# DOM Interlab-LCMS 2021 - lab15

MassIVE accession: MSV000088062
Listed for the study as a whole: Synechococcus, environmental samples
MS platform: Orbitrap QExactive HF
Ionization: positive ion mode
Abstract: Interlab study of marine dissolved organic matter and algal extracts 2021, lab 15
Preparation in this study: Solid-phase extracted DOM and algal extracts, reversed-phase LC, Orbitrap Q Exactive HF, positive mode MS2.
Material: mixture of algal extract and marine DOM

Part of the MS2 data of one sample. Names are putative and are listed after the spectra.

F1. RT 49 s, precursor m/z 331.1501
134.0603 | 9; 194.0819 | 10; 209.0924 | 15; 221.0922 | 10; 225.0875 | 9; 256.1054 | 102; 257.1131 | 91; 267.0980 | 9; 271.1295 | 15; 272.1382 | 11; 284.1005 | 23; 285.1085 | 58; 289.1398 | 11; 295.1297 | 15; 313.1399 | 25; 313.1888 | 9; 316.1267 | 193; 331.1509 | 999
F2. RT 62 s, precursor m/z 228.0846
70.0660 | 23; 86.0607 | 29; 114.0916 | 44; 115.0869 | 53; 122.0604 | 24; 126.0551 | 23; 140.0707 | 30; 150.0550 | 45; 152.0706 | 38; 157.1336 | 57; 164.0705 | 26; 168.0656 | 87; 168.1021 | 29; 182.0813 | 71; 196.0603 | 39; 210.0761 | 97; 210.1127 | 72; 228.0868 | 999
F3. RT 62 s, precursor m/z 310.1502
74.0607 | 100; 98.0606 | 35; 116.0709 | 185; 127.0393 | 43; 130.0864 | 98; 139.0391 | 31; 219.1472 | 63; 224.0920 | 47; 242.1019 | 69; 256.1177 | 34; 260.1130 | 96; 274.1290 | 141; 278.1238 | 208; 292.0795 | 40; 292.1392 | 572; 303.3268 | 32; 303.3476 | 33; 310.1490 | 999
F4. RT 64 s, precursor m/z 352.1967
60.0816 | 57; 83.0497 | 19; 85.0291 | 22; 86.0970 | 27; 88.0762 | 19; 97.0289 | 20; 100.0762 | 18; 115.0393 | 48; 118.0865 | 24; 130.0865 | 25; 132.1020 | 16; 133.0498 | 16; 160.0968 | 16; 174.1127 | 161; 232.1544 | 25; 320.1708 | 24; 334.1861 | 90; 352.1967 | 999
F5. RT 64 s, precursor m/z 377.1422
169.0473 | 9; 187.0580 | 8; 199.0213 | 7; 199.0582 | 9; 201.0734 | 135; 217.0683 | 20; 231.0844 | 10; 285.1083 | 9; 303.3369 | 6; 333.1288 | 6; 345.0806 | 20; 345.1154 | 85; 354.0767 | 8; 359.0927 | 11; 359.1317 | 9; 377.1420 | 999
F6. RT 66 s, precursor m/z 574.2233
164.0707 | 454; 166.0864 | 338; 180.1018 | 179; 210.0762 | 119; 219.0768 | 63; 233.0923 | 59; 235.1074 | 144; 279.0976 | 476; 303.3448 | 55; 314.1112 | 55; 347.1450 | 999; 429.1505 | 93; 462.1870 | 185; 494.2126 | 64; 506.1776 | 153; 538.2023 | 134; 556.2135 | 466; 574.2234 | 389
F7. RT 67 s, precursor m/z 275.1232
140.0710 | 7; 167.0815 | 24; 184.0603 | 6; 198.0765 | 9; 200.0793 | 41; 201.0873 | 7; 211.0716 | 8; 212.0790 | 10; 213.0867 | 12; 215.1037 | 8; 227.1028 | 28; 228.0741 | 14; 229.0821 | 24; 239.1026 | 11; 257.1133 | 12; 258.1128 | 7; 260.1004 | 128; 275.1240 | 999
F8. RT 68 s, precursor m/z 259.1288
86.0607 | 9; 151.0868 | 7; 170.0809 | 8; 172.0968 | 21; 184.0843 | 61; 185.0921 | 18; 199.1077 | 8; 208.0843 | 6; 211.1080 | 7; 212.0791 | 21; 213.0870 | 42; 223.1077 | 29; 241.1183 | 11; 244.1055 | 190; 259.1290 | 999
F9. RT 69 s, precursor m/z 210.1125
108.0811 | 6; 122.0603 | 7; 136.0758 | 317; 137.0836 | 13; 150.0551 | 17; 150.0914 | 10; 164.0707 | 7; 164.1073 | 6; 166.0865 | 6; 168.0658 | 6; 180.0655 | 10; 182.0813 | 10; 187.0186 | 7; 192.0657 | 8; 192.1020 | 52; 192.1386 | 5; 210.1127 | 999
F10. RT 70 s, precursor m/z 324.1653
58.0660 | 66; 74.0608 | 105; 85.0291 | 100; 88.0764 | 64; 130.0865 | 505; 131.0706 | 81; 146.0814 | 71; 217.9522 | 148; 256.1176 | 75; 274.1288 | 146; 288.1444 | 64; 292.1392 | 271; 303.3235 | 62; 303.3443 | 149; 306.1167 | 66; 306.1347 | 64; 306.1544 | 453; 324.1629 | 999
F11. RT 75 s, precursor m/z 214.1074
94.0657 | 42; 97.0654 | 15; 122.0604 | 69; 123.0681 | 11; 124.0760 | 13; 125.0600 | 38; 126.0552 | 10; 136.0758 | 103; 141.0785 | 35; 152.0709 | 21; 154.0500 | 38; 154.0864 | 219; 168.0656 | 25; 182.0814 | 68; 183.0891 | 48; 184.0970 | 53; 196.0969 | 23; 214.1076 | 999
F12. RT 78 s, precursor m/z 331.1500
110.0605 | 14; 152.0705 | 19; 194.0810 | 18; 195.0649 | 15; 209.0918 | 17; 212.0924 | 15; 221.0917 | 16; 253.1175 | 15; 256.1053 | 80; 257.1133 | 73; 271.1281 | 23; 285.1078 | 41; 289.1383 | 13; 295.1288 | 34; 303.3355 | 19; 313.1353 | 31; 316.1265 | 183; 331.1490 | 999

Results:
F1 (331.1501): Ion C14H23N2O7+, likely [M+H]+ of C14H22N2O7; structure open.
Peak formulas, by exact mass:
- 331.1509 = C14H23N2O7+ (precursor)
- 316.1267 = C13H20N2O7+•
- 313.1399 = C14H21N2O6+
- 295.1297 = C14H19N2O5+
- 289.1398 = C12H21N2O6+
- 285.1085 = C12H17N2O6+
- 284.1005 = C12H16N2O6+•
- 271.1295 = C12H19N2O5+
- 267.0980 = C12H15N2O5+
- 257.1131 = C11H17N2O5+
- 256.1054 = C11H16N2O5+•
- 225.0875 = C10H13N2O4+
- 221.0922 = C11H13N2O3+
- 209.0924 = C10H13N2O3+
- 194.0819 = C10H12NO3+
- 134.0603 = C8H8NO+
F2 (228.0846): The ion is C10H14NO5+.
Peak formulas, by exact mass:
- 228.0868 = C10H14NO5+ (precursor)
- 210.0761 = C10H12NO4+
- 196.0603 = C9H10NO4+
- 182.0813 = C9H12NO3+
- 168.0656 = C8H10NO3+
- 164.0705 = C9H10NO2+
- 152.0706 = C8H10NO2+
- 150.0550 = C8H8NO2+
- 140.0707 = C7H10NO2+
- 126.0551 = C6H8NO2+
- 122.0604 = C7H8NO+
- 114.0916 = C6H12NO+
- 86.0607 = C4H8NO+
- 70.0660 = C4H8N+
F3 (310.1502): Ion C12H24NO8+, likely [M+H]+ of C12H23NO8; structure open.
Structure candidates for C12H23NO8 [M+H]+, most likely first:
- 0.05 COC1OC(CO)C(O)C(O)C1C(O)C1NCC(O)C1O
- 0.04 COC1OC(CO)C(O)C(C(O)C2NCC(O)C2O)C1O
- 0.03 COC1OC(CN2CC(O)C(O)C2CO)C(O)C(O)C1O
- 0.88 other
Peak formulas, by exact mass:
- 310.1490 = C12H24NO8+ (precursor)
- 292.1392 = C12H22NO7+
- 278.1238 = C11H20NO7+
- 274.1290 = C12H20NO6+
- 260.1130 = C11H18NO6+
- 256.1177 = C12H18NO5+
- 224.0920 = C11H14NO4+
- 139.0391 = C7H7O3+
- 130.0864 = C6H12NO2+
- 127.0393 = C6H7O3+
- 116.0709 = C5H10NO2+
- 98.0606 = C5H8NO+
- 74.0607 = C3H8NO+
F4 (352.1967): The ion is C15H30NO8+.
Peak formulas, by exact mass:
- 352.1967 = C15H30NO8+ (precursor)
- 334.1861 = C15H28NO7+
- 320.1708 = C14H26NO7+
- 232.1544 = C11H22NO4+
- 174.1127 = C8H16NO3+
- 160.0968 = C7H14NO3+
- 133.0498 = C5H9O4+
- 132.1020 = C6H14NO2+
- 130.0865 = C6H12NO2+
- 118.0865 = C5H12NO2+
- 115.0393 = C5H7O3+
- 100.0762 = C5H10NO+
- 97.0289 = C5H5O2+
- 88.0762 = C4H10NO+
- 86.0970 = C5H12N+
- 85.0291 = C4H5O2+
- 83.0497 = C5H7O+
- 60.0816 = C3H10N+
F5 (377.1422): Ion C14H26NaO10+, likely [M+Na]+ of C14H26O10; structure open.
Peak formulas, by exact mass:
- 377.1420 = C14H26NaO10+ (precursor)
- 359.1317 = C14H24NaO9+
- 231.0844 = C8H16NaO6+
- 217.0683 = C7H14NaO6+
- 201.0734 = C7H14NaO5+
- 199.0582 = C7H12NaO5+
- 199.0213 = C6H8NaO6+
- 187.0580 = C6H12NaO5+
- 169.0473 = C6H10NaO4+
F6 (574.2233): Formula only (level 4): C26H29F2N7O6, [M+H]+.
Peak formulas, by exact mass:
- 574.2234 = C26H30F2N7O6+ (precursor)
- 556.2135 = C26H28F2N7O5+
- 538.2023 = C26H26F2N7O4+
- 506.1776 = C25H22F2N7O3+
- 462.1870 = C24H22F2N7O+
- 279.0976 = C13H15N2O5+
- 233.0923 = C12H13N2O3+
- 219.0768 = C11H11N2O3+
- 210.0762 = C10H12NO4+
- 166.0864 = C9H12NO2+
- 164.0707 = C9H10NO2+
F7 (275.1232): Ion C11H19N2O6+, likely [M+H]+ of C11H18N2O6; structure open.
Peak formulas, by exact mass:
- 275.1240 = C11H19N2O6+ (precursor)
- 260.1004 = C10H16N2O6+•
- 257.1133 = C11H17N2O5+
- 239.1026 = C11H15N2O4+
- 229.0821 = C9H13N2O5+
- 228.0741 = C9H12N2O5+•
- 227.1028 = C10H15N2O4+
- 215.1037 = C9H15N2O4+
- 213.0867 = C9H13N2O4+
- 211.0716 = C9H11N2O4+
- 201.0873 = C8H13N2O4+
- 200.0793 = C8H12N2O4+•
- 198.0765 = C9H12NO4+
- 184.0603 = C8H10NO4+
- 167.0815 = C8H11N2O2+
- 140.0710 = C7H10NO2+
F8 (259.1288): The ion is C11H19N2O5+.
Peak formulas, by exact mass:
- 259.1290 = C11H19N2O5+ (precursor)
- 244.1055 = C10H16N2O5+•
- 241.1183 = C11H17N2O4+
- 223.1077 = C11H15N2O3+
- 213.0870 = C9H13N2O4+
- 212.0791 = C9H12N2O4+•
- 199.1077 = C9H15N2O3+
- 185.0921 = C8H13N2O3+
- 184.0843 = C8H12N2O3+•
- 172.0968 = C8H14NO3+
- 170.0809 = C8H12NO3+
- 86.0607 = C4H8NO+
F9 (210.1125): The ion is C11H16NO3+.
Peak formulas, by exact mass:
- 210.1127 = C11H16NO3+ (precursor)
- 192.1020 = C11H14NO2+
- 150.0551 = C8H8NO2+
- 136.0758 = C8H10NO+
F10 (324.1653): Ion C13H26NO8+, likely [M+H]+ of C13H25NO8; structure open.
Peak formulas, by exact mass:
- 324.1629 = C13H26NO8+ (precursor)
- 292.1392 = C12H22NO7+
- 288.1444 = C13H22NO6+
- 274.1288 = C12H20NO6+
- 146.0814 = C6H12NO3+
- 131.0706 = C6H11O3+
- 130.0865 = C6H12NO2+
- 88.0764 = C4H10NO+
- 85.0291 = C4H5O2+
- 74.0608 = C3H8NO+
- 58.0660 = C3H8N+
F11 (214.1074): The ion is C10H16NO4+.
Peak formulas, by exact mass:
- 214.1076 = C10H16NO4+ (precursor)
- 196.0969 = C10H14NO3+
- 184.0970 = C9H14NO3+
- 183.0891 = C9H13NO3+•
- 182.0814 = C9H12NO3+
- 168.0656 = C8H10NO3+
- 154.0864 = C8H12NO2+
- 154.0500 = C7H8NO3+
- 152.0709 = C8H10NO2+
- 136.0758 = C8H10NO+
- 126.0552 = C6H8NO2+
- 125.0600 = C7H9O2+
- 124.0760 = C7H10NO+
- 122.0604 = C7H8NO+
- 97.0654 = C6H9O+
- 94.0657 = C6H8N+
F12 (331.1500): Ion C14H23N2O7+, likely [M+H]+ of C14H22N2O7; structure open. Class: Carboxylic acids and derivatives.
Peak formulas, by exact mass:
- 331.1490 = C14H23N2O7+ (precursor)
- 316.1265 = C13H20N2O7+•
- 295.1288 = C14H19N2O5+
- 257.1133 = C11H17N2O5+
- 256.1053 = C11H16N2O5+•
- 212.0924 = C10H14NO4+
- 209.0918 = C10H13N2O3+
- 195.0649 = C10H11O4+
- 194.0810 = C10H12NO3+
- 152.0705 = C8H10NO2+
- 110.0605 = C6H8NO+
